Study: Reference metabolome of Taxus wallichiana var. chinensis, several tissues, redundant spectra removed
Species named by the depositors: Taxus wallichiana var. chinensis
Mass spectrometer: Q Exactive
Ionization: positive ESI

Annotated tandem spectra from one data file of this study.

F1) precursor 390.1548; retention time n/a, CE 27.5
m/z 390.155 <93> [C20H24NO7+ (precursor)] 222.112 <100> [C12H16NO3+] 205.086 <75> [C12H13O3+] 204.102 <5> [C12H14NO2+] 190.086 <40> [C11H12NO2+] 181.049 <5> [C9H9O4+] 173.060 <9> [C11H9O2+] 165.055 <5> [C9H9O3+] 163.075 <7> [C10H11O2+] 163.039 <17> [C9H7O3+] 139.039 <25> [C7H7O3+] 136.076 <5> [C8H10NO+] 70.066 <6> [C4H8N+] 60.045 <15> [C2H6NO+].
What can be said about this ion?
Composition C20H24NO7+; not identified further.

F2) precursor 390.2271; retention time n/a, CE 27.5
m/z 390.227 <100> [C22H32NO5+ (precursor)] 372.216 <14> [C22H30NO4+] 330.207 <52> [C20H28NO3+] 313.180 <8> [C20H25O3+] 312.195 <53> [C20H26NO2+] 294.185 <14> [C20H24NO+] 268.169 <7> 157.101 <16> [C12H13+] 145.101 <13> [C11H13+] 133.101 <10> [C10H13+] 121.101 <21> [C9H13+] 119.086 <13> [C9H11+] 107.086 <13> [C8H11+] 91.054 <8> [C7H7+].
Identity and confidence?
Composition C22H32NO5+; not identified further.

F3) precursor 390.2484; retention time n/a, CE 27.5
m/z 211.169 <68> [C13H23O2+] 193.159 <23> [C13H21O+] 175.148 <100> [C13H19+] 135.117 <23> [C10H15+] 133.101 <88> [C10H13+] 123.117 <5> [C9H15+] 119.086 <47> [C9H11+] 107.085 <2> 105.070 <5> [C8H9+] 99.081 <3> 95.086 <10> [C7H11+] 93.070 <2> 85.029 <8> [C4H5O2+] 81.071 <5> [C6H9+].
Which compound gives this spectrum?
Ion C19H36NO7+, likely [M+NH4]+ of C19H32O7; structure open.

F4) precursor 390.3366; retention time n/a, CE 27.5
m/z 390.336 <100> [C25H44NO2+ (precursor)] 291.231 <23> [C19H31O2+] 175.148 <5> [C13H19+] 165.127 <9> [C11H17O+] 109.102 <5> [C8H13+] 107.086 <5> [C8H11+] 100.113 <65> [C6H14N+] 99.081 <5> [C6H11O+] 95.086 <7> [C7H11+] 93.070 <6> [C7H9+] 83.086 <14> [C6H11+] 81.071 <7> [C6H9+] 71.086 <11> [C5H11+] 55.055 <7> [C4H7+].
What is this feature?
Composition C25H44NO2+; not identified further.

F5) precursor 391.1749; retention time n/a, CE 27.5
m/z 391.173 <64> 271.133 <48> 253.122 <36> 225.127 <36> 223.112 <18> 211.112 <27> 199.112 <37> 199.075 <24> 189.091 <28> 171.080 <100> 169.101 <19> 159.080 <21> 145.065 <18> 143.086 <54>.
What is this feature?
No confident match or formula.

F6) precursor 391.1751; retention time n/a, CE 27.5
m/z 391.173 <100> [C21H27O7+ (precursor)] 373.163 <34> 331.153 <37> [C19H23O5+] 313.144 <33> [C19H21O4+] 271.134 <45> [C17H19O3+] 253.122 <95> [C17H17O2+] 235.111 <34> 225.127 <64> [C16H17O+] 211.112 <44> [C15H15O+] 209.096 <47> [C15H13O+] 207.118 <40> [C16H15+] 199.112 <34> [C14H15O+] 181.101 <31> [C14H13+] 159.080 <38> [C11H11O+].
Best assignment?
Ion C21H27O7+, likely [M+H]+ of C21H26O7; structure open.

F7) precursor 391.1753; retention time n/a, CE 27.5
m/z 391.175 <100> [C21H27O7+ (precursor)] 271.133 <23> [C17H19O3+] 253.122 <38> [C17H17O2+] 235.111 <14> 225.127 <33> [C16H17O+] 223.111 <21> [C16H15O+] 213.127 <15> [C15H17O+] 211.112 <23> [C15H15O+] 207.117 <18> [C16H15+] 199.112 <20> [C14H15O+] 197.096 <17> [C14H13O+] 192.093 <14> [C15H12+•] 159.080 <14> [C11H11O+] 155.086 <12> [C12H11+].
What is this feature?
Ion C21H27O7+, likely [M+H]+ of C21H26O7; structure open.

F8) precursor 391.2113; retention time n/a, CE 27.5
m/z 391.211 <100> [C22H31O6+ (precursor)] 331.190 <23> [C20H27O4+] 313.179 <25> 295.169 <35> [C20H23O2+] 271.170 <14> [C18H23O2+] 253.159 <20> [C18H21O+] 215.107 <19> [C14H15O2+] 211.112 <19> [C15H15O+] 209.133 <22> [C16H17+] 197.096 <14> [C14H13O+] 187.112 <30> [C13H15O+] 183.117 <17> [C14H15+] 145.101 <15> [C11H13+] 97.065 <17> [C6H9O+].
What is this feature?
Composition C22H31O6+; not identified further.
